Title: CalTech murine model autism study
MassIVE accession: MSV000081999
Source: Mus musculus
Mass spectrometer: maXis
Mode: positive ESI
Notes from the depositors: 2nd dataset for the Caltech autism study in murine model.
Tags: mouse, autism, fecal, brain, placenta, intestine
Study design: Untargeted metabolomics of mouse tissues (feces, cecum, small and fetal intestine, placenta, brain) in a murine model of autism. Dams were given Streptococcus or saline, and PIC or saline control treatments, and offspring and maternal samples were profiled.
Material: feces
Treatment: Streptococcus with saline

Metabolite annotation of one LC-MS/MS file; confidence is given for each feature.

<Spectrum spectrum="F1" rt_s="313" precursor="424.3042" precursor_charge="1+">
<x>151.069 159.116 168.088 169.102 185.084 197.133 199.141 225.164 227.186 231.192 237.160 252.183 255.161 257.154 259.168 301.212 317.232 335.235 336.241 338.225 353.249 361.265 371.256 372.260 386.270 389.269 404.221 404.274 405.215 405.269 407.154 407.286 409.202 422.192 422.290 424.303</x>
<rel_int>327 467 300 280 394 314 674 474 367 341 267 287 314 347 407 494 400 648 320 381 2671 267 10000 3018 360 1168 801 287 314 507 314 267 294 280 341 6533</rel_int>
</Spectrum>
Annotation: Composition C24H42NO5+; not identified further. Class: Steroids and steroid derivatives. Estimated probability 1.00.
Structure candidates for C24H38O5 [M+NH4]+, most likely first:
3-alpha-7-beta-12-keto, CC(CCC(=O)O)C1CCC2C3C(O)CC4CC(O)CCC4(C)C3CC(=O)C12C: 0.25
7-Ketodeoxycholic acid, CC(CCC(=O)O)C1CCC2C3C(=O)CC4CC(O)CCC4(C)C3CC(O)C12C: 0.22
3beta,7alpha,12alpha-Trihydroxychol-5-en-24-oic Acid, CC(CCC(=O)O)C1CCC2C3C(O)C=C4CC(O)CCC4(C)C3CC(O)C12C: 0.06
3-Dehydrocholic acid, CC(CCC(=O)O)C1CCC2C3C(O)CC4CC(=O)CCC4(C)C3CC(O)C12C: 0.04
CC(CCC(=O)O)C1CCC2C3C(O)CC4CC(O)CCC4(C)C3C(=O)CC12C: 0.04
not listed: 0.39
Annotated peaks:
159.116: C12H15+
225.164: C17H21+
317.232: C17H33O5+
335.235: C24H31O+
371.256: C24H35O3+
389.269: C24H37O4+
424.303: precursor

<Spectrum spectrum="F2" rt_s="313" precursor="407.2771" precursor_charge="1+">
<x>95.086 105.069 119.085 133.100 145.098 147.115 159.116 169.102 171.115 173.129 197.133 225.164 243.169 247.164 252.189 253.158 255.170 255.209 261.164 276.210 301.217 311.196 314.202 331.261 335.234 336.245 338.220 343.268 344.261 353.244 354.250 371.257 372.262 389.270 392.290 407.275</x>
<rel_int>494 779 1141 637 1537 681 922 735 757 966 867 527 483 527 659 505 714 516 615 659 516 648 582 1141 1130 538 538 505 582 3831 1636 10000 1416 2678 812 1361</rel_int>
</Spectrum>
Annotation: Composition C24H39O5+; not identified further. Class: Steroids and steroid derivatives. Estimated probability 1.00.
Structure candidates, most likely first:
CC(CCC(=O)O)C1CCC2C3C(O)C(O)C4CC(O)CCC4(C)C3CC(O)C12C as [M+H-H2O]+: 0.06
CC(CCC(=O)O)C1CCC2C(CC=O)C(C3(C)CCC(O)CC3=O)CCC12C as [M+H]+: 0.04
not listed: 0.90
Annotated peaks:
95.086: C7H11+
105.069: C8H9+
119.085: C9H11+
133.100: C10H13+
147.115: C11H15+
159.116: C12H15+
171.115: C13H15+
255.209: C19H27+
331.261: C22H35O2+
335.234: C24H31O+
353.244: C24H33O2+
371.257: C24H35O3+
407.275: precursor

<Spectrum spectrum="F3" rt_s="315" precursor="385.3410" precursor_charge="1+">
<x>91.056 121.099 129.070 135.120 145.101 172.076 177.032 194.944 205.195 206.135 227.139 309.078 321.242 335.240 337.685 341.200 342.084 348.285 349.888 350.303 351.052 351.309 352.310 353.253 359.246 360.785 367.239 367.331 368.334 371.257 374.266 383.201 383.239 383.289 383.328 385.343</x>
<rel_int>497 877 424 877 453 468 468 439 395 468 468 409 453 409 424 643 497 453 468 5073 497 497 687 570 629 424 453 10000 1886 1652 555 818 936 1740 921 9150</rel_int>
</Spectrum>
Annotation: Composition C22H45N2O3+; not identified further. Estimated probability 0.95.
Annotated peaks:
129.070: C10H9+
145.101: C11H13+
350.303: C22H40NO2+
367.331: C22H43N2O2+
385.343: precursor

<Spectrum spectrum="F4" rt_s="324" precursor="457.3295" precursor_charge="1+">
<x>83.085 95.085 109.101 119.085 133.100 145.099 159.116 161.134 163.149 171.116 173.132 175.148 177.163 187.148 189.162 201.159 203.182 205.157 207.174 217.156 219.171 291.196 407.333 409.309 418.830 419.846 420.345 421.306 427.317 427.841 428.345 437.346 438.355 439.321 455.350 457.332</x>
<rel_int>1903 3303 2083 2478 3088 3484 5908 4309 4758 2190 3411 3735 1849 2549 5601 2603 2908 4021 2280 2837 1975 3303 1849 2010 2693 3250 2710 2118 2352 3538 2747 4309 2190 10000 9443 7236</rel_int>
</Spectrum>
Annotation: Composition C29H45O4+; not identified further. Estimated probability 0.98.
Annotated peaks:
83.085: C6H11+
95.085: C7H11+
109.101: C8H13+
119.085: C9H11+
133.100: C10H13+
145.099: C11H13+
159.116: C12H15+
171.116: C13H15+
173.132: C13H17+
175.148: C13H19+
177.163: C13H21+
189.162: C14H21+
205.157: C14H21O+
207.174: C14H23O+
409.309: C28H41O2+
421.306: C29H41O2+
427.317: C28H43O3+
439.321: C29H43O3+
457.332: precursor

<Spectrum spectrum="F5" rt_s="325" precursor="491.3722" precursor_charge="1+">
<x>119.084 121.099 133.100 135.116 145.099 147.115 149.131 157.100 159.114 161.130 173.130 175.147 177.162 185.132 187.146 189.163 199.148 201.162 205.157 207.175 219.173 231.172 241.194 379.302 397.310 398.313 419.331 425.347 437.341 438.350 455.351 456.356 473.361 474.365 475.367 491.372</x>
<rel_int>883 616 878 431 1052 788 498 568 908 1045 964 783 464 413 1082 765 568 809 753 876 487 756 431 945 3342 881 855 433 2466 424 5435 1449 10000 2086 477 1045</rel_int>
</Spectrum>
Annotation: Ion C30H51O5+, likely [M+H]+ of C30H50O5; structure open. Estimated probability 0.89.
Annotated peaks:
119.084: C9H11+
133.100: C10H13+
135.116: C10H15+
149.131: C11H17+
157.100: C12H13+
175.147: C13H19+
177.162: C13H21+
185.132: C14H17+
189.163: C14H21+
199.148: C15H19+
201.162: C15H21+
205.157: C14H21O+
219.173: C15H23O+
231.172: C16H23O+
241.194: C18H25+
397.310: C27H41O2+
437.341: C30H45O2+
455.351: C30H47O3+
473.361: C30H49O4+
491.372: precursor

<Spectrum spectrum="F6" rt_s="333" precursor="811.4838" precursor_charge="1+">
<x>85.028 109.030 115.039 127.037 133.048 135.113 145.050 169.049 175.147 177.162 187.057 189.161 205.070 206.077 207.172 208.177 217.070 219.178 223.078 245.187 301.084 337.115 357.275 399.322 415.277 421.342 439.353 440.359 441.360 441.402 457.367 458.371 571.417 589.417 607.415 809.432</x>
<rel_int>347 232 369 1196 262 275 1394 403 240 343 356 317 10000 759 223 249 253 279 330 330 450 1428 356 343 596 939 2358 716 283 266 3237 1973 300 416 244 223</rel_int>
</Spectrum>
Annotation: Ion C43H71O14+, likely [M+H]+ of C43H70O14; structure open. Class: Prenol lipids. Estimated probability 0.90.
Annotated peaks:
145.050: C6H9O4+
169.049: C8H9O4+
205.070: C8H13O6+
301.084: C20H13O3+
439.353: C30H47O2+
457.367: C30H49O3+
458.371: C30H50O3+•

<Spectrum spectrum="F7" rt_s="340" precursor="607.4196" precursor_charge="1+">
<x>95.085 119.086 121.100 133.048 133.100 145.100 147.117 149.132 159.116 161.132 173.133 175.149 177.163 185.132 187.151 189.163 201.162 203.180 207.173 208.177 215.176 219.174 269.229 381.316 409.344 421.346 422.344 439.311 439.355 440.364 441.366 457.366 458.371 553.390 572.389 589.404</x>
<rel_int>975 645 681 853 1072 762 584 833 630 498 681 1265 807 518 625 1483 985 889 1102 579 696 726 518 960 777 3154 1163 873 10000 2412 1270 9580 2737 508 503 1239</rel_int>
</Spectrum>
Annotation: Ion C35H59O8+, likely [M+H]+ of C35H58O8; structure open. Class: Prenol lipids. Estimated probability 0.93.
Annotated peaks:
95.085: C7H11+
119.086: C9H11+
121.100: C9H13+
133.048: C5H9O4+
133.100: C10H13+
145.100: C11H13+
147.117: C11H15+
149.132: C11H17+
159.116: C12H15+
161.132: C12H17+
177.163: C13H21+
185.132: C14H17+
189.163: C14H21+
201.162: C15H21+
207.173: C14H23O+
219.174: C15H23O+
409.344: C29H45O+
439.355: C30H47O2+
440.364: C30H48O2+•
457.366: C30H49O3+
589.404: C35H57O7+

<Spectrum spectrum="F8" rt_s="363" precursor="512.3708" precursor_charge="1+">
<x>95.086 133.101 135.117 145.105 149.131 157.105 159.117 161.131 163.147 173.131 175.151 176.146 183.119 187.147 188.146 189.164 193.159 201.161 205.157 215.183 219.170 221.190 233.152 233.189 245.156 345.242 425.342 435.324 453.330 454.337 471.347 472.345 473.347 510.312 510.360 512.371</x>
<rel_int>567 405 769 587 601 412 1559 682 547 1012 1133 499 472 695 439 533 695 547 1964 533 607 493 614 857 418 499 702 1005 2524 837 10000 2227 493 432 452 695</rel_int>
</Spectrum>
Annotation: Composition C32H50NO4+; not identified further. This ion alone may not settle the call. Estimated probability 0.90.
Annotated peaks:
133.101: C10H13+
135.117: C10H15+
149.131: C11H17+
163.147: C12H19+
173.131: C13H17+
187.147: C14H19+
189.164: C14H21+
205.157: C14H21O+
221.190: C15H25O+
233.152: C15H21O2+
233.189: C16H25O+
345.242: C22H33O3+
425.342: C29H45O2+
435.324: C30H43O2+
471.347: C30H47O4+
512.371: precursor

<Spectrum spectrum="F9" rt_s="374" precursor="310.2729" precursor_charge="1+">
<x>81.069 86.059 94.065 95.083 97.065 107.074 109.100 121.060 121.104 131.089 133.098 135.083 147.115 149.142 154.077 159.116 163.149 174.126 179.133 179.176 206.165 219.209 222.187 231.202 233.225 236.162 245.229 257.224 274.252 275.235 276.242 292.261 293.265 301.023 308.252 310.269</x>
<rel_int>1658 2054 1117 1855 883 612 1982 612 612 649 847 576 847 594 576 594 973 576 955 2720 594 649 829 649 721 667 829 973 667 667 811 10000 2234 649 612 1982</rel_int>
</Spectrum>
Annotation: Composition C19H36NO2+; not identified further. Estimated probability 0.99.
Annotated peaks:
81.069: C6H9+
94.065: C6H8N+
97.065: C6H9O+
109.100: C8H13+
159.116: C12H15+
219.209: C16H27+
233.225: C17H29+
257.224: C19H29+
274.252: C19H32N+
275.235: C19H31O+
292.261: C19H34NO+
310.269: precursor

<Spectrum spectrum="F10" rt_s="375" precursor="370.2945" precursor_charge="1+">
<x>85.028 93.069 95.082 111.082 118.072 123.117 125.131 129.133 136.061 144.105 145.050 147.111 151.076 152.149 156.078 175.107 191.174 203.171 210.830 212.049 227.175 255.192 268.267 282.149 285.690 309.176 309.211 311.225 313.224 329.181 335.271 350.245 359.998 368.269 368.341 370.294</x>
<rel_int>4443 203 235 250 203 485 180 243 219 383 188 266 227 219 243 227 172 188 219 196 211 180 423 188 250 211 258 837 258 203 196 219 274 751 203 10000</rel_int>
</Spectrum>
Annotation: Composition C21H40NO4+; not identified further. Estimated probability 1.00.
Annotated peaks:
85.028: C4H5O2+
93.069: C7H9+
123.117: C9H15+
136.061: C4H10NO4+
151.076: C9H11O2+
370.294: precursor

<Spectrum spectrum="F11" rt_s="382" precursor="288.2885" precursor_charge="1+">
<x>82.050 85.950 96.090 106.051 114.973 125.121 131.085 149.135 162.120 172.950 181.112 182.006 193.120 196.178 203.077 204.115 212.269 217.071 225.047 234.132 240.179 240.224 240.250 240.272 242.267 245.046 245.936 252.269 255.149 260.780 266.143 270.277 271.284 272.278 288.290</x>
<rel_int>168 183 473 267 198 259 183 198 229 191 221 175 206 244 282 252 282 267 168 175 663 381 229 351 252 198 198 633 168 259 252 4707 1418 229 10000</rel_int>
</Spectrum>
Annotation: Composition C17H38NO2+; not identified further. Estimated probability 0.91.
Annotated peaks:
252.269: C17H34N+
270.277: C17H36NO+
288.290: precursor

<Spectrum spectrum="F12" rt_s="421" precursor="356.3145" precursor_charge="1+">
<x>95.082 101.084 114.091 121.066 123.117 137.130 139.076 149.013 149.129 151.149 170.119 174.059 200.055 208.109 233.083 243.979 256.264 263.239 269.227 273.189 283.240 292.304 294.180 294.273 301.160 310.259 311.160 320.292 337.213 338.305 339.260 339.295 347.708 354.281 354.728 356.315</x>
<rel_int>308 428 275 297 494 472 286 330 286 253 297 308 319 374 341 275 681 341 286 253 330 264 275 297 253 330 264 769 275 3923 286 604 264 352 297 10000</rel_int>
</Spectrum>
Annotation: Composition C21H42NO3+; not identified further. Estimated probability 0.99.
Annotated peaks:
114.091: C6H12NO+
320.292: C21H38NO+
338.305: C21H40NO2+
356.315: precursor

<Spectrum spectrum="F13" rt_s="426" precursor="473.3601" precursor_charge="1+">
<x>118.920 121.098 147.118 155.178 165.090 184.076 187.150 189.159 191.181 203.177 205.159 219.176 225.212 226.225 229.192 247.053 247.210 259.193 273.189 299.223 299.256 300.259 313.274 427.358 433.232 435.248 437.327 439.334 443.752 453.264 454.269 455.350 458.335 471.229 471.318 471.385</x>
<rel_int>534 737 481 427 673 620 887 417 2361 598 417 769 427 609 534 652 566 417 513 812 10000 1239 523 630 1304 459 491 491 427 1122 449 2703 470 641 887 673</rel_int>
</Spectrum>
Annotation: Composition C30H49O4+; not identified further. Estimated probability 0.99.
Structure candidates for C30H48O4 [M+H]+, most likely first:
Echinocystic acid, CC1(C)CCC2(C(=O)O)C(O)CC3(C)C(=CCC4C5(C)CCC(O)C(C)(C)C5CCC43C)C2C1: 0.21
Triptotriterpenic acid A, CC1(C(=O)O)CC(O)C2(C)CCC3(C)C(=CCC4C5(C)CCC(O)C(C)(C)C5CCC43C)C2C1: 0.08
Pomolic acid, CC1CCC2(C(=O)O)CCC3(C)C(=CCC4C5(C)CCC(O)C(C)(C)C5CCC43C)C2C1(C)O: 0.07
CC1(C(=O)O)CCC2(C)CCC3(C)C(=CC(O)C4C5(C)CCC(O)C(C)(C)C5CCC43C)C2C1: 0.07
Corosolic acid, CC1CCC2(C(=O)O)CCC3(C)C(=CCC4C5(C)CC(O)C(O)C(C)(C)C5CCC43C)C2C1C: 0.05
not listed: 0.52
Annotated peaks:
165.090: C10H13O2+
203.177: C15H23+
299.256: C18H35O3+
455.350: C30H47O3+

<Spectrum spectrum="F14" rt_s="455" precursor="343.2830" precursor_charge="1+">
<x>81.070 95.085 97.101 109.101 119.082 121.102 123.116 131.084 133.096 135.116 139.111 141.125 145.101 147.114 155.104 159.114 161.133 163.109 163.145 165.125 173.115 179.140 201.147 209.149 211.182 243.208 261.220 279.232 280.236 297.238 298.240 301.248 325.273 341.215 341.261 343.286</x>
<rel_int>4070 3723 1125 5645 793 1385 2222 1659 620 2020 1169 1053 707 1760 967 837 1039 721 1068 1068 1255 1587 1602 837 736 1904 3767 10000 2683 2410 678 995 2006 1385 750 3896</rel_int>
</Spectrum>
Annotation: Composition C20H39O4+; not identified further. Class: Fatty Acyls. Estimated probability 1.00.
Annotated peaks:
81.070: C6H9+
95.085: C7H11+
97.101: C7H13+
109.101: C8H13+
123.116: C9H15+
131.084: C10H11+
135.116: C10H15+
139.111: C9H15O+
145.101: C11H13+
201.147: C11H21O3+
243.208: C18H27+
261.220: C18H29O+
279.232: C18H31O2+
325.273: C20H37O3+
343.286: precursor

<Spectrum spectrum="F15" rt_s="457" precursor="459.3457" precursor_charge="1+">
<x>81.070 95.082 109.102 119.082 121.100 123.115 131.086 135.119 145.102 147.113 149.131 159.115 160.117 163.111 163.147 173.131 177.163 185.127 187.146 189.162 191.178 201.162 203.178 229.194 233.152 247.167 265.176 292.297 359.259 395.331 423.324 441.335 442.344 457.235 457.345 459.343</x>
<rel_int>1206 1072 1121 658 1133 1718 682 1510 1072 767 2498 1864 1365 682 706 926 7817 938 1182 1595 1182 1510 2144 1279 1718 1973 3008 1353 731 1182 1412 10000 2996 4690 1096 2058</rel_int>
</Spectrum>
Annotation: Ion C29H47O4+, likely [M+H]+ of C29H46O4; structure open. Estimated probability 0.91.
Annotated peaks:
81.070: C6H9+
121.100: C9H13+
123.115: C9H15+
149.131: C11H17+
163.111: C11H15O+
163.147: C12H19+
177.163: C13H21+
187.146: C14H19+
189.162: C14H21+
191.178: C14H23+
201.162: C15H21+
203.178: C15H23+
229.194: C17H25+
233.152: C15H21O2+
247.167: C16H23O2+
423.324: C29H43O2+
441.335: C29H45O3+
442.344: C29H46O3+•
459.343: precursor

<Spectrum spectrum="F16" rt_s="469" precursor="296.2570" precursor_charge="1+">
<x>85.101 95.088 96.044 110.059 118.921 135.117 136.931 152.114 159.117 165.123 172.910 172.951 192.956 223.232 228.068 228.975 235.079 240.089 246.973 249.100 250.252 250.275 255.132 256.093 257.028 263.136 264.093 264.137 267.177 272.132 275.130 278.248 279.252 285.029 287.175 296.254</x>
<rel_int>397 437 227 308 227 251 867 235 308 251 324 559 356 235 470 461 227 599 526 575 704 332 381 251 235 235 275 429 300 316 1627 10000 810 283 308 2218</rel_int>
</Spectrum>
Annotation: Composition C18H34NO2+; not identified further. Estimated probability 1.00.
Annotated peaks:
250.252: C17H32N+
278.248: C18H32NO+
296.254: precursor

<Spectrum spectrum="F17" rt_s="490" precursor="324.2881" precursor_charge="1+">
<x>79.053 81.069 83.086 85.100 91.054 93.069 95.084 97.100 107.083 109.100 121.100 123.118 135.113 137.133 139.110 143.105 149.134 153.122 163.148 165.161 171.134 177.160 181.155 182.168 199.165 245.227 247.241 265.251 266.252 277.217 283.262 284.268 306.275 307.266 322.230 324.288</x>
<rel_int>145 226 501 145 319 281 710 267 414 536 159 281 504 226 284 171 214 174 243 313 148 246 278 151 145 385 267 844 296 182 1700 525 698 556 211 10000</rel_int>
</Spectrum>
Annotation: Composition C20H38NO2+; not identified further. Estimated probability 1.00.
Annotated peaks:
81.069: C6H9+
83.086: C6H11+
85.100: C6H13+
91.054: C7H7+
93.069: C7H9+
95.084: C7H11+
97.100: C7H13+
109.100: C8H13+
121.100: C9H13+
137.133: C10H17+
139.110: C9H15O+
143.105: C8H15O2+
163.148: C12H19+
245.227: C18H29+
247.241: C18H31+
265.251: C18H33O+
283.262: C18H35O2+
324.288: precursor

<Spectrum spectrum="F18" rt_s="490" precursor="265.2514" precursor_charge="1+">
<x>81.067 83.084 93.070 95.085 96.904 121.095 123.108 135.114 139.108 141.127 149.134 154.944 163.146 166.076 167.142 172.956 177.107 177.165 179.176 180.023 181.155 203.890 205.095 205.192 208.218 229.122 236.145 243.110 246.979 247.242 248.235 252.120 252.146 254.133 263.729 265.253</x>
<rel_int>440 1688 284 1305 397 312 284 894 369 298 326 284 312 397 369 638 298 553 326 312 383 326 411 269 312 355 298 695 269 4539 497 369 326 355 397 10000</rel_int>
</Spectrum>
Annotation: Composition C18H33O+; not identified further. Possibly formed in the source. Estimated probability 1.00.
Annotated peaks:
83.084: C6H11+
93.070: C7H9+
95.085: C7H11+
141.127: C9H17O+
167.142: C11H19O+
247.242: C18H31+
265.253: precursor
